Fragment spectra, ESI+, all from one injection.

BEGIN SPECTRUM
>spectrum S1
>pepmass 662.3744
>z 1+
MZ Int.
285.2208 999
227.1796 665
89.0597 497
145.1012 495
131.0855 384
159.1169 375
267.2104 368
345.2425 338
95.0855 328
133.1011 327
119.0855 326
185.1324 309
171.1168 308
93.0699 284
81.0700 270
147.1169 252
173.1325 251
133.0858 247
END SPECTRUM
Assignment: Ion C32H56NO13+, likely [M+NH4]+ of C32H52O13; structure open. Elutes at 365 s.
Peak assignments: 81.0700 = C6H9+; 89.0597 = C4H9O2+; 93.0699 = C7H9+; 95.0855 = C7H11+; 119.0855 = C9H11+; 131.0855 = C10H11+; 145.1012 = C11H13+; 147.1169 = C11H15+; 159.1169 = C12H15+; 171.1168 = C13H15+; 173.1325 = C13H17+; 185.1324 = C14H17+; 227.1796 = C17H23+; 267.2104 = C20H27+; 285.2208 = C20H29O+; 345.2425 = C22H33O3+

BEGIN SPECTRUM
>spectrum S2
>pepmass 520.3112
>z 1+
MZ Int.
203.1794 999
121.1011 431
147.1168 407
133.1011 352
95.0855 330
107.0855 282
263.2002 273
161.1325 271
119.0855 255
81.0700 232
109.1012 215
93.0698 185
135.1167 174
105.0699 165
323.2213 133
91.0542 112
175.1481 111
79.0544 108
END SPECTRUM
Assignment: Level 4: C25H42O10 | [M+NH4]+. Elutes at 366 s.
Peak assignments: 79.0544 = C6H7+; 81.0700 = C6H9+; 91.0542 = C7H7+; 93.0698 = C7H9+; 95.0855 = C7H11+; 105.0699 = C8H9+; 107.0855 = C8H11+; 109.1012 = C8H13+; 119.0855 = C9H11+; 121.1011 = C9H13+; 135.1167 = C10H15+; 147.1168 = C11H15+; 161.1325 = C12H17+; 175.1481 = C13H19+; 203.1794 = C15H23+; 263.2002 = C17H27O2+; 323.2213 = C19H31O4+

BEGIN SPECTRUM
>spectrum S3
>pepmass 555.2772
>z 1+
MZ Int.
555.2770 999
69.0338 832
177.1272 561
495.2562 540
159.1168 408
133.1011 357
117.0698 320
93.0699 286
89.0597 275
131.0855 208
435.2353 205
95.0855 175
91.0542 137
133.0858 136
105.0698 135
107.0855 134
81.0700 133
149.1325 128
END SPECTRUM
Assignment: Composition C26H44NaO11+; not identified further. This ion alone may not settle the call. Elutes at 367 s.
Peak assignments: 69.0338 = C4H5O+; 81.0700 = C6H9+; 89.0597 = C4H9O2+; 91.0542 = C7H7+; 93.0699 = C7H9+; 95.0855 = C7H11+; 105.0698 = C8H9+; 107.0855 = C8H11+; 117.0698 = C9H9+; 131.0855 = C10H11+; 149.1325 = C11H17+; 159.1168 = C12H15+; 177.1272 = C12H17O+; 435.2353 = C22H36NaO7+; 495.2562 = C24H40NaO9+ (C2H4O2 lost); 555.2770 = C26H44NaO11+ precursor

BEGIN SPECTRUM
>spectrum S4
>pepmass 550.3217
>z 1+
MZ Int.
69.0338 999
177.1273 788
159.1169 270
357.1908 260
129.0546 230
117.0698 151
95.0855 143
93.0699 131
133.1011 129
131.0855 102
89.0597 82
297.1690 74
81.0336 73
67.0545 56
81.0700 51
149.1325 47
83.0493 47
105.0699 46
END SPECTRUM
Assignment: Ion C26H48NO11+, likely [M+NH4]+ of C26H44O11; structure open. Likely class: Carboxylic acids and derivatives. Elutes at 367 s.
Peak assignments: 67.0545 = C5H7+; 69.0338 = C4H5O+; 81.0336 = C5H5O+; 81.0700 = C6H9+; 83.0493 = C5H7O+; 89.0597 = C4H9O2+; 93.0699 = C7H9+; 95.0855 = C7H11+; 105.0699 = C8H9+; 117.0698 = C9H9+; 129.0546 = C6H9O3+; 131.0855 = C10H11+; 149.1325 = C11H17+; 159.1169 = C12H15+; 177.1273 = C12H17O+; 297.1690 = C16H25O5+; 357.1908 = C18H29O7+

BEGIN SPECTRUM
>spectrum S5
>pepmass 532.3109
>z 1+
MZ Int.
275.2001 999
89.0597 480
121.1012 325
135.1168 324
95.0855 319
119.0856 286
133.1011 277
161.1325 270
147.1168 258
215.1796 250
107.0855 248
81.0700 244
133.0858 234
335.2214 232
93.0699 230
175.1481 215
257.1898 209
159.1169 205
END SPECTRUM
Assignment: Ion C26H46NO10+, likely [M+NH4]+ of C26H42O10; structure open. Elutes at 368 s.
Peak assignments: 81.0700 = C6H9+; 89.0597 = C4H9O2+; 93.0699 = C7H9+; 95.0855 = C7H11+; 107.0855 = C8H11+; 119.0856 = C9H11+; 121.1012 = C9H13+; 135.1168 = C10H15+; 147.1168 = C11H15+; 159.1169 = C12H15+; 161.1325 = C12H17+; 175.1481 = C13H19+; 215.1796 = C16H23+; 257.1898 = C18H25O+; 275.2001 = C18H27O2+; 335.2214 = C20H31O4+

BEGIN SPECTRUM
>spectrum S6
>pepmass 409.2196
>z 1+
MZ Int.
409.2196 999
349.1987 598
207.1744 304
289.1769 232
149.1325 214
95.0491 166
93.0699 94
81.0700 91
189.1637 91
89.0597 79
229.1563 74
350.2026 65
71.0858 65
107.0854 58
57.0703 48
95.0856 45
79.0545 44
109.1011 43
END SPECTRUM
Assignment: Ion C20H34NaO7+, likely [M+Na]+ of C20H34O7; structure open. Elutes at 369 s.
Peak assignments: 57.0703 = C4H9+; 71.0858 = C5H11+; 79.0545 = C6H7+; 81.0700 = C6H9+; 89.0597 = C4H9O2+; 93.0699 = C7H9+; 95.0491 = C6H7O+; 95.0856 = C7H11+; 107.0854 = C8H11+; 109.1011 = C8H13+; 149.1325 = C11H17+; 189.1637 = C14H21+; 207.1744 = C14H23O+; 229.1563 = C14H22NaO+; 289.1769 = C16H26NaO3+; 349.1987 = C18H30NaO5+ (C2H4O2 lost); 409.2196 = C20H34NaO7+ precursor

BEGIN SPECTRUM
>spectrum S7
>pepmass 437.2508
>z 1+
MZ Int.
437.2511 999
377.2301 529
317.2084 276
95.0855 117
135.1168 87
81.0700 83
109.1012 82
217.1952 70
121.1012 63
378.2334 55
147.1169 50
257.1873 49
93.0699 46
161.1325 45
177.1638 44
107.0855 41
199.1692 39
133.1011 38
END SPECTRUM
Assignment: Ion C22H38NaO7+, likely [M+Na]+ of C22H38O7; structure open. Elutes at 370 s.
Peak assignments: 81.0700 = C6H9+; 93.0699 = C7H9+; 95.0855 = C7H11+; 107.0855 = C8H11+; 109.1012 = C8H13+; 121.1012 = C9H13+; 135.1168 = C10H15+; 147.1169 = C11H15+; 161.1325 = C12H17+; 177.1638 = C13H21+; 199.1692 = C12H23O2+; 217.1952 = C16H25+; 257.1873 = C16H26NaO+; 317.2084 = C18H30NaO3+; 377.2301 = C20H34NaO5+ (C2H4O2 lost); 437.2511 = C22H38NaO7+ precursor

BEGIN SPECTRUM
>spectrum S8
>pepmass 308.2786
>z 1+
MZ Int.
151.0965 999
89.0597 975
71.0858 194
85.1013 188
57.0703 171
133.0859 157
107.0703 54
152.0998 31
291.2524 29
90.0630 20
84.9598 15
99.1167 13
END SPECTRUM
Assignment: Ion C16H38NO4+, likely [M+NH4]+ of C16H34O4; structure open. Likely class: Organooxygen compounds. Elutes at 370 s.
Ranked candidates for C16H34O4 [M+NH4]+: 0.49 2-[2-(2-decoxyethoxy)ethoxy]ethanol, CCCCCCCCCCOCCOCCOCCO; 0.14 2-[2-[2-(8-methylnonoxy)ethoxy]ethoxy]ethanol, CC(C)CCCCCCCOCCOCCOCCO; 0.06 2-[2-[2-(3-methylnonoxy)ethoxy]ethoxy]ethanol, CCCCCCC(C)CCOCCOCCOCCO; 0.04 2-[2-[2-(7-methylnonoxy)ethoxy]ethoxy]ethanol, CCC(C)CCCCCCOCCOCCOCCO; 0.27 something else
Peak assignments: 57.0703 = C4H9+; 71.0858 = C5H11+; 85.1013 = C6H13+; 107.0703 = C4H11O3+; 151.0965 = C6H15O4+

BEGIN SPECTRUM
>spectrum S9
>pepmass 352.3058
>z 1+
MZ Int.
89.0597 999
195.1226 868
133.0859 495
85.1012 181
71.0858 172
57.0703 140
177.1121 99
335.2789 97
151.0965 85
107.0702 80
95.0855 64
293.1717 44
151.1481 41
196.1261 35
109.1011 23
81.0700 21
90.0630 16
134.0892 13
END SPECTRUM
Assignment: Ion C18H42NO5+, likely [M+NH4]+ of C18H38O5; structure open. Likely class: Organooxygen compounds. Elutes at 371 s.
Ranked candidates for C18H38O5 [M+NH4]+: 0.37 2-[2-[2-(2-decoxyethoxy)ethoxy]ethoxy]ethanol, CCCCCCCCCCOCCOCCOCCOCCO; 0.05 2-[2-[2-[2-(8-methylnonoxy)ethoxy]ethoxy]ethoxy]ethanol, CC(C)CCCCCCCOCCOCCOCCOCCO; 0.58 something else
Peak assignments: 57.0703 = C4H9+; 71.0858 = C5H11+; 85.1012 = C6H13+; 95.0855 = C7H11+; 107.0702 = C4H11O3+; 151.0965 = C6H15O4+; 151.1481 = C11H19+; 195.1226 = C8H19O5+; 335.2789 = C18H39O5+ (NH3 lost)

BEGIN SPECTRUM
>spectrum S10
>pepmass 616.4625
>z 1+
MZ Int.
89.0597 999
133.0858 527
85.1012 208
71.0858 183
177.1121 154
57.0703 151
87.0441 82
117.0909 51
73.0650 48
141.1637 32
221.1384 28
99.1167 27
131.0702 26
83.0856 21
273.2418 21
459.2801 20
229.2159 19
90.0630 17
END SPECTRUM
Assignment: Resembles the [M+NH4]+ spectrum of Polidocanol (CCCCCCCCCCCCOCCOCCOCCOCCOCCOCCOCCOCCOCCO, m/z 600.4681); the precursor differs by +O. 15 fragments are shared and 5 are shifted. Ion C30H66NO11+, neutral C30H62O11. Most simply an extra oxygen (hydroxylated or oxidized form), position undetermined. The formula is firmer than the structure. Elutes at 372 s.
Peak assignments: 57.0703 = C4H9+; 71.0858 = C5H11+; 73.0650 = C4H9O+; 83.0856 = C6H11+; 85.1012 = C6H13+; 87.0441 = C4H7O2+; 89.0597 = C4H9O2+; 99.1167 = C7H15+; 117.0909 = C6H13O2+; 131.0702 = C6H11O3+; 177.1121 = C8H17O4+; 221.1384 = C10H21O5+; 229.2159 = C14H29O2+; 273.2418 = C16H33O3+

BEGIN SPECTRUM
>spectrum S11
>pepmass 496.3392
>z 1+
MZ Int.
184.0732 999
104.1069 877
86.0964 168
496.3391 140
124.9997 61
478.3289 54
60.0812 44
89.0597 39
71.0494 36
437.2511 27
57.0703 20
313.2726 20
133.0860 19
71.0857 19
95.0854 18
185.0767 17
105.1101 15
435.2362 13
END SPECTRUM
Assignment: Fragments are those of a lysophosphatidylcholine. Mass fits LPC 16:0, C24H50NO7P, as [M+H]+. Elutes at 376 s.
Peak assignments: 60.0812 = C3H10N+; 86.0964 = C5H12N+; 104.1069 = C5H14NO+; 124.9997 = C2H6O4P+; 184.0732 = C5H15NO4P+; 478.3289 = C24H49NO6P+ (H2O lost); 496.3391 = C24H51NO7P+ precursor

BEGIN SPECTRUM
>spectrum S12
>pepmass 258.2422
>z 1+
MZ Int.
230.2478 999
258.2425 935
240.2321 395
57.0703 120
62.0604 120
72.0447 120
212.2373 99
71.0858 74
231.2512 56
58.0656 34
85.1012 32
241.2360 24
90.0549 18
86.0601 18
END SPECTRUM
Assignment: Ion C15H32NO2+, likely [M+H]+ of C15H31NO2; structure open. Likely class: Carboxylic acids and derivatives. Elutes at 377 s.
Ranked candidates for C15H31NO2 [M+H]+: 0.20 CCCCCCCCCCCCN(C=O)CCO (in silico); 0.80 something else
Peak assignments: 57.0703 = C4H9+; 62.0604 = C2H8NO+; 71.0858 = C5H11+; 72.0447 = C3H6NO+; 212.2373 = C14H30N+ (CH2O2 lost); 230.2478 = C14H32NO+ (CO lost); 240.2321 = C15H30NO+ (H2O lost); 258.2425 = C15H32NO2+ precursor

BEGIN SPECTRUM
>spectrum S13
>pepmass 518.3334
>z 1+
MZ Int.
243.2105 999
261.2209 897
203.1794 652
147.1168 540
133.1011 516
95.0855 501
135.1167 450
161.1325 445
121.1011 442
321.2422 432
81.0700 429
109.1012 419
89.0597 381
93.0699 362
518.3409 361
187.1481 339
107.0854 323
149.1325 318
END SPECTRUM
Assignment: Ion C26H48NO9+, likely [M+NH4]+ of C26H44O9; structure open. Elutes at 379 s.
Peak assignments: 81.0700 = C6H9+; 89.0597 = C4H9O2+; 93.0699 = C7H9+; 95.0855 = C7H11+; 107.0854 = C8H11+; 109.1012 = C8H13+; 121.1011 = C9H13+; 135.1167 = C10H15+; 147.1168 = C11H15+; 149.1325 = C11H17+; 161.1325 = C12H17+; 187.1481 = C14H19+; 203.1794 = C15H23+; 243.2105 = C18H27+; 261.2209 = C18H29O+; 321.2422 = C20H33O3+

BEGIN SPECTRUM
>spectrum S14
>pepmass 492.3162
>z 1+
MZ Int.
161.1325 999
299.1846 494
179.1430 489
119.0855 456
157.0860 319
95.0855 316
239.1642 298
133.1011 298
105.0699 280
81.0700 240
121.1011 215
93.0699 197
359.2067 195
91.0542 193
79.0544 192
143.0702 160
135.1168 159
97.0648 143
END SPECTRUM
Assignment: Ion C24H46NO9+, likely [M+NH4]+ of C24H42O9; structure open. Elutes at 380 s.
Peak assignments: 79.0544 = C6H7+; 81.0700 = C6H9+; 91.0542 = C7H7+; 93.0699 = C7H9+; 95.0855 = C7H11+; 97.0648 = C6H9O+; 105.0699 = C8H9+; 119.0855 = C9H11+; 121.1011 = C9H13+; 135.1168 = C10H15+; 143.0702 = C7H11O3+; 157.0860 = C8H13O3+; 161.1325 = C12H17+; 179.1430 = C12H19O+; 239.1642 = C14H23O3+; 299.1846 = C16H27O5+; 359.2067 = C18H31O7+

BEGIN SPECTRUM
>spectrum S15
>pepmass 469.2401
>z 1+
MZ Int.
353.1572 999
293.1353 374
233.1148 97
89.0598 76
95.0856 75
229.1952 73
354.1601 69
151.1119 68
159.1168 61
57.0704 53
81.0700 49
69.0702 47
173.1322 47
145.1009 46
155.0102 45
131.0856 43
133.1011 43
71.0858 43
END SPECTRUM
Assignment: Ion C22H38NaO9+, likely [M+Na]+ of C22H38O9; structure open. Elutes at 383 s.
Peak assignments: 57.0704 = C4H9+; 69.0702 = C5H9+; 71.0858 = C5H11+; 81.0700 = C6H9+; 89.0598 = C4H9O2+; 95.0856 = C7H11+; 131.0856 = C10H11+; 145.1009 = C11H13+; 151.1119 = C10H15O+; 159.1168 = C12H15+; 173.1322 = C13H17+; 229.1952 = C17H25+; 233.1148 = C12H18NaO3+; 293.1353 = C14H22NaO5+; 353.1572 = C16H26NaO7+

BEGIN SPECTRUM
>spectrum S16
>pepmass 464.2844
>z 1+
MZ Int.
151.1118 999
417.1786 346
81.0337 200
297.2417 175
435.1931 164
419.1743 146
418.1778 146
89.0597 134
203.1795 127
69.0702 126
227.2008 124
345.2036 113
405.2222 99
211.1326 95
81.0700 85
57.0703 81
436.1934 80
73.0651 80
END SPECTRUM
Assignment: Ion C22H42NO9+, likely [M+NH4]+ of C22H38O9; structure open. Elutes at 383 s.
Peak assignments: 57.0703 = C4H9+; 69.0702 = C5H9+; 73.0651 = C4H9O+; 81.0337 = C5H5O+; 81.0700 = C6H9+; 89.0597 = C4H9O2+; 151.1118 = C10H15O+; 203.1795 = C15H23+; 211.1326 = C12H19O3+; 227.2008 = C14H27O2+; 297.2417 = C18H33O3+

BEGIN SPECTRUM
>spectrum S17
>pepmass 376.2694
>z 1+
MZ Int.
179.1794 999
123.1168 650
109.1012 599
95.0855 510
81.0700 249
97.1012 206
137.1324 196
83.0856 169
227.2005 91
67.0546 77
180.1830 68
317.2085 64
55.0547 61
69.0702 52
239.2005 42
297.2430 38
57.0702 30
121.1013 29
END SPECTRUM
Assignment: Ion C19H38NO6+, likely [M+NH4]+ of C19H34O6; structure open. Elutes at 383 s.
Ranked candidates for C19H34O6 [M+NH4]+: 0.08 (8,10-diacetyloxy-5,7,9-trimethyldecyl) acetate, CC(=O)OCCCCC(C)CC(C)C(OC(C)=O)C(C)COC(C)=O; 0.06 2,2-bis(acetyloxymethyl)undecyl acetate, CCCCCCCCCC(COC(C)=O)(COC(C)=O)COC(C)=O; 0.03 CCCCCCCCCCC(OC(C)=O)C(COC(C)=O)OC(C)=O (in silico); 0.83 something else
Peak assignments: 55.0547 = C4H7+; 67.0546 = C5H7+; 69.0702 = C5H9+; 81.0700 = C6H9+; 83.0856 = C6H11+; 95.0855 = C7H11+; 97.1012 = C7H13+; 109.1012 = C8H13+; 123.1168 = C9H15+; 137.1324 = C10H17+; 179.1794 = C13H23+; 227.2005 = C14H27O2+; 239.2005 = C15H27O2+

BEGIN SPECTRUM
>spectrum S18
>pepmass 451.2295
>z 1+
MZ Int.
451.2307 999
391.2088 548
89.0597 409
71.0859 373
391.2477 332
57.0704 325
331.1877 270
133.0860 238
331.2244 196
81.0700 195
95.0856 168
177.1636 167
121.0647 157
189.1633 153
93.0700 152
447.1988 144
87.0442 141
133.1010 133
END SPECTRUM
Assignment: Ion C22H36NaO8+, likely [M+Na]+ of C22H36O8; structure open. Likely class: Carboxylic acids and derivatives. Elutes at 384 s.
Peak assignments: 57.0704 = C4H9+; 71.0859 = C5H11+; 81.0700 = C6H9+; 87.0442 = C4H7O2+; 89.0597 = C4H9O2+; 93.0700 = C7H9+; 95.0856 = C7H11+; 121.0647 = C8H9O+; 177.1636 = C13H21+; 189.1633 = C14H21+; 331.1877 = C18H28NaO4+; 331.2244 = C19H32NaO3+; 391.2088 = C20H32NaO6+ (C2H4O2 lost); 451.2307 = C22H36NaO8+ precursor

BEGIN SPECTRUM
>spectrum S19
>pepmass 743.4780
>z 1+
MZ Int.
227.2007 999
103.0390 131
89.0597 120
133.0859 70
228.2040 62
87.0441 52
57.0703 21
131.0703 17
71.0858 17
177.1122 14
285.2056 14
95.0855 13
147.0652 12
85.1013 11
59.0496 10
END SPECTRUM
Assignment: Composition C36H71O15+; not identified further. Likely class: Carboxylic acids and derivatives. Elutes at 398 s.
Peak assignments: 87.0441 = C4H7O2+; 89.0597 = C4H9O2+; 103.0390 = C4H7O3+; 227.2007 = C14H27O2+

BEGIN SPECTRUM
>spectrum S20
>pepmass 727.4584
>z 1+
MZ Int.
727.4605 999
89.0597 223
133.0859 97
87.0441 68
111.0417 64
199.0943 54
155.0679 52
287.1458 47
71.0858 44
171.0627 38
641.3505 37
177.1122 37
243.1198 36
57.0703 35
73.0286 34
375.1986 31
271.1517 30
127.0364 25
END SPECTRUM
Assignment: Ion C37H68NaO12+, likely [M+Na]+ of C37H68O12; structure open. Elutes at 403 s.
Ranked candidates for C37H68O12 [M+Na]+: 0.11 CCCCCCC(C)(C)c1ccc(OCCOCCOCCOCCOCCOCCOCCOCCOCCOCCOCCO)cc1; 0.11 CCCCCCCCCc1ccc(OCCOCCOCCOCCOCCOCCOCCOCCOCCOCCOCCO)cc1; 0.78 something else
Peak assignments: 57.0703 = C4H9+; 71.0858 = C5H11+; 73.0286 = C3H5O2+; 87.0441 = C4H7O2+; 89.0597 = C4H9O2+; 111.0417 = C4H8NaO2+; 127.0364 = C4H8NaO3+; 155.0679 = C6H12NaO3+; 171.0627 = C6H12NaO4+; 177.1122 = C8H17O4+; 199.0943 = C8H16NaO4+; 243.1198 = C10H20NaO5+; 271.1517 = C12H24NaO5+; 287.1458 = C12H24NaO6+; 375.1986 = C16H32NaO8+; 641.3505 = C31H54NaO12+ (C6H14 lost); 727.4605 = C37H68NaO12+ precursor

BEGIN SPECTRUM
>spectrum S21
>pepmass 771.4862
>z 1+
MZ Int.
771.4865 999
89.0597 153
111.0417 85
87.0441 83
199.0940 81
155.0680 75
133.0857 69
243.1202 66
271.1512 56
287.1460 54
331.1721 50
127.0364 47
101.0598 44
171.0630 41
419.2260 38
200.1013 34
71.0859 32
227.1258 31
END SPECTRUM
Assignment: Ion C39H72NaO13+, likely [M+Na]+ of C39H72O13; structure open. Elutes at 403 s.
Ranked candidates for C39H72O13 [M+Na]+: 0.14 CCCCCCC(C)(C)c1ccc(OCCOCCOCCOCCOCCOCCOCCOCCOCCOCCOCCOCCO)cc1; 0.11 CCCCCCCCCc1ccc(OCCOCCOCCOCCOCCOCCOCCOCCOCCOCCOCCOCCO)cc1; 0.75 something else
Peak assignments: 71.0859 = C5H11+; 87.0441 = C4H7O2+; 89.0597 = C4H9O2+; 101.0598 = C5H9O2+; 111.0417 = C4H8NaO2+; 127.0364 = C4H8NaO3+; 155.0680 = C6H12NaO3+; 171.0630 = C6H12NaO4+; 199.0940 = C8H16NaO4+; 227.1258 = C10H20NaO4+; 243.1202 = C10H20NaO5+; 271.1512 = C12H24NaO5+; 287.1460 = C12H24NaO6+; 331.1721 = C14H28NaO7+; 771.4865 = C39H72NaO13+ precursor

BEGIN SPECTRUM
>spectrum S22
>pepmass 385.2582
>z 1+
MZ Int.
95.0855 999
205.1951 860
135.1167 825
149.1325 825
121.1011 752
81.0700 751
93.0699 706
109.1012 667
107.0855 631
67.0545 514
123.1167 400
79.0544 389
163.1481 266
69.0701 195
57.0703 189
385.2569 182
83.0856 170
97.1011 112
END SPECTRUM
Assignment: Ion C21H37O6+, likely [M+H]+ of C21H36O6; structure open. Elutes at 404 s.
Peak assignments: 57.0703 = C4H9+; 67.0545 = C5H7+; 69.0701 = C5H9+; 79.0544 = C6H7+; 81.0700 = C6H9+; 83.0856 = C6H11+; 93.0699 = C7H9+; 95.0855 = C7H11+; 97.1011 = C7H13+; 107.0855 = C8H11+; 109.1012 = C8H13+; 121.1011 = C9H13+; 123.1167 = C9H15+; 135.1167 = C10H15+; 149.1325 = C11H17+; 163.1481 = C12H19+; 205.1951 = C15H25+; 385.2569 = C21H37O6+ precursor

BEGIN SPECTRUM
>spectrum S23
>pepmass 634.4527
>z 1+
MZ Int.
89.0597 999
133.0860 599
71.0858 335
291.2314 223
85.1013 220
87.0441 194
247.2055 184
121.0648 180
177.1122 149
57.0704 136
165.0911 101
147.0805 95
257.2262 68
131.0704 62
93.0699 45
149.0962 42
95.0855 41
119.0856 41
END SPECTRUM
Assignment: [M+NH4]+, C33H60O10, CCCCCCCCCc1ccc(OCCOCCOCCOCCOCCOCCOCCOCCOCCO)cc1, Nonoxynol-9 [level 2]. (Benzenoids / Phenol ethers). Elutes at 405 s.
Peak assignments: 57.0704 = C4H9+ (*CCCC); 71.0858 = C5H11+ (*CCCCC); 85.1013 = C6H13+ (*CCCCCC); 87.0441 = C4H7O2+; 89.0597 = C4H9O2+ (*CCOCCO); 93.0699 = C7H9+; 119.0856 = C9H11+; 121.0648 = C8H9O+; 131.0704 = C6H11O3+; 147.0805 = C10H11O+; 149.0962 = C10H13O+; 165.0911 = C10H13O2+; 177.1122 = C8H17O4+ (*CCOCCOCCOCCO); 247.2055 = C17H27O+ (*CCOc1ccc(CCCCCCCCC)cc1); 291.2314 = C19H31O2+ (*CCOCCOc1ccc(CCCCCCCCC)cc1)

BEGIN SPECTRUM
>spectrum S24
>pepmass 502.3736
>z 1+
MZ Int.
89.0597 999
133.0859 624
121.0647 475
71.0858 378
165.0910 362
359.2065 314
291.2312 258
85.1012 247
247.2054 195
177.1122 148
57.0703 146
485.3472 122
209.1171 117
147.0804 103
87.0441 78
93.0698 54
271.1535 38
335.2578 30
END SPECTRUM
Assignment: Composition C27H52NO7+; not identified further. Likely class: Benzene and substituted derivatives. Elutes at 408 s.
Peak assignments: 57.0703 = C4H9+; 71.0858 = C5H11+; 85.1012 = C6H13+; 87.0441 = C4H7O2+; 93.0698 = C7H9+; 121.0647 = C8H9O+; 147.0804 = C10H11O+; 165.0910 = C10H13O2+; 209.1171 = C12H17O3+; 247.2054 = C17H27O+; 359.2065 = C18H31O7+; 485.3472 = C27H49O7+ (NH3 lost)

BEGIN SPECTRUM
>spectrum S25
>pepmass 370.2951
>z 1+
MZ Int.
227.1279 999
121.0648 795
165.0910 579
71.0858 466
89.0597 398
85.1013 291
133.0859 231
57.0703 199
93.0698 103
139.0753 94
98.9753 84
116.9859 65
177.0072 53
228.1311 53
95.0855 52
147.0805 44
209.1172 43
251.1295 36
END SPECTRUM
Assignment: Ion C21H40NO4+, likely [M+NH4]+ of C21H36O4; structure open. Likely class: Phenol ethers. Elutes at 410 s.
Ranked candidates for C21H36O4 [M+NH4]+: 0.29 CCCCCCC(C)(C)c1ccc(OCCOCCOCCO)cc1; 0.71 something else
Peak assignments: 57.0703 = C4H9+; 71.0858 = C5H11+; 85.1013 = C6H13+; 93.0698 = C7H9+; 95.0855 = C7H11+; 121.0648 = C8H9O+; 139.0753 = C8H11O2+; 147.0805 = C10H11O+; 165.0910 = C10H13O2+; 227.1279 = C12H19O4+

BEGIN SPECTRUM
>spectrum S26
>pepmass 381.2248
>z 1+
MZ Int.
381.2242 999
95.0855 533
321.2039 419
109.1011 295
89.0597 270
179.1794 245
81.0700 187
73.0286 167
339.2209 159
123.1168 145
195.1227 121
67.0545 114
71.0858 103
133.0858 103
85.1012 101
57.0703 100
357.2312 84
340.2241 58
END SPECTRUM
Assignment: Ion C19H34NaO6+, likely [M+Na]+ of C19H34O6; structure open. Elutes at 413 s.
Ranked candidates for C19H34O6 [M+Na]+: 0.10 CCCCCCCCCCC(OC(C)=O)C(COC(C)=O)OC(C)=O (in silico); 0.07 (8,10-diacetyloxy-5,7,9-trimethyldecyl) acetate, CC(=O)OCCCCC(C)CC(C)C(OC(C)=O)C(C)COC(C)=O; 0.03 2,2-bis(acetyloxymethyl)undecyl acetate, CCCCCCCCCC(COC(C)=O)(COC(C)=O)COC(C)=O; 0.80 something else
Peak assignments: 57.0703 = C4H9+; 67.0545 = C5H7+; 71.0858 = C5H11+; 73.0286 = C3H5O2+; 81.0700 = C6H9+; 85.1012 = C6H13+; 89.0597 = C4H9O2+; 95.0855 = C7H11+; 109.1011 = C8H13+; 123.1168 = C9H15+; 179.1794 = C13H23+; 195.1227 = C8H19O5+; 321.2039 = C17H30NaO4+ (C2H4O2 lost); 381.2242 = C19H34NaO6+ precursor

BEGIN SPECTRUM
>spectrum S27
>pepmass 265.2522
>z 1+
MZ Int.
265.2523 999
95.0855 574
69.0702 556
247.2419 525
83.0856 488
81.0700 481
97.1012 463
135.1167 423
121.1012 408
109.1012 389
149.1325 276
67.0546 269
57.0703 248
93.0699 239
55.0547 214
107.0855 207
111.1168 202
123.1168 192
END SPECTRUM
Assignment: Composition C18H33O+; not identified further. Likely class: Fatty Acyls. Elutes at 414 s.
Peak assignments: 55.0547 = C4H7+; 57.0703 = C4H9+; 67.0546 = C5H7+; 69.0702 = C5H9+; 81.0700 = C6H9+; 83.0856 = C6H11+; 93.0699 = C7H9+; 95.0855 = C7H11+; 97.1012 = C7H13+; 107.0855 = C8H11+; 109.1012 = C8H13+; 111.1168 = C8H15+; 121.1012 = C9H13+; 123.1168 = C9H15+; 135.1167 = C10H15+; 149.1325 = C11H17+; 247.2419 = C18H31+ (H2O lost); 265.2523 = C18H33O+ precursor

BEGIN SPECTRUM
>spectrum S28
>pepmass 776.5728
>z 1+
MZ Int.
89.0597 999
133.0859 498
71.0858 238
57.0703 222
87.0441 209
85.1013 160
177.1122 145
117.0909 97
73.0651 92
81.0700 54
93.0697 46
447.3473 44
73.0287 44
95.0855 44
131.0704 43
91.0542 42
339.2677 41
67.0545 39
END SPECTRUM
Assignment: Ion C38H82NO14+, likely [M+NH4]+ of C38H78O14; structure open. Likely class: Organooxygen compounds. Elutes at 414 s.
Ranked candidates for C38H78O14 [M+NH4]+: 0.47 CCCCCCCCCCCCOCCOCCOCCOCCOCCOCCOCCOCCOCCOCCOCCOCCOCCO; 0.53 something else
Peak assignments: 57.0703 = C4H9+; 71.0858 = C5H11+; 73.0287 = C3H5O2+; 73.0651 = C4H9O+; 81.0700 = C6H9+; 85.1013 = C6H13+; 87.0441 = C4H7O2+; 89.0597 = C4H9O2+; 91.0542 = C7H7+; 93.0697 = C7H9+; 95.0855 = C7H11+; 117.0909 = C6H13O2+; 131.0704 = C6H11O3+; 177.1122 = C8H17O4+; 339.2677 = C24H35O+

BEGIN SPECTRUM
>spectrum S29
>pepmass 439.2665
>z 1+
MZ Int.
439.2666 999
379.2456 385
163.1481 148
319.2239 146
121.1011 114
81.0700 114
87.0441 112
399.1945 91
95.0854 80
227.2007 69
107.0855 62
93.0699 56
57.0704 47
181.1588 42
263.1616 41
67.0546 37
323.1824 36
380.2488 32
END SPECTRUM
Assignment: Ion C22H40NaO7+, likely [M+Na]+ of C22H40O7; structure open. Elutes at 415 s.
Peak assignments: 57.0704 = C4H9+; 67.0546 = C5H7+; 81.0700 = C6H9+; 87.0441 = C4H7O2+; 93.0699 = C7H9+; 95.0854 = C7H11+; 107.0855 = C8H11+; 121.1011 = C9H13+; 163.1481 = C12H19+; 181.1588 = C12H21O+; 227.2007 = C14H27O2+; 263.1616 = C14H24NaO3+; 319.2239 = C18H32NaO3+; 323.1824 = C16H28NaO5+; 379.2456 = C20H36NaO5+ (C2H4O2 lost); 439.2666 = C22H40NaO7+ precursor

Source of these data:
Organism or sample type: Homo sapiens
MS platform: Q Exactive
Study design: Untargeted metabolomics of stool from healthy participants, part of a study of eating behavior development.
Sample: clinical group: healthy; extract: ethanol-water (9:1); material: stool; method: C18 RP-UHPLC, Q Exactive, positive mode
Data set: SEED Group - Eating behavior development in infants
Tags: Metabolomics
Accession: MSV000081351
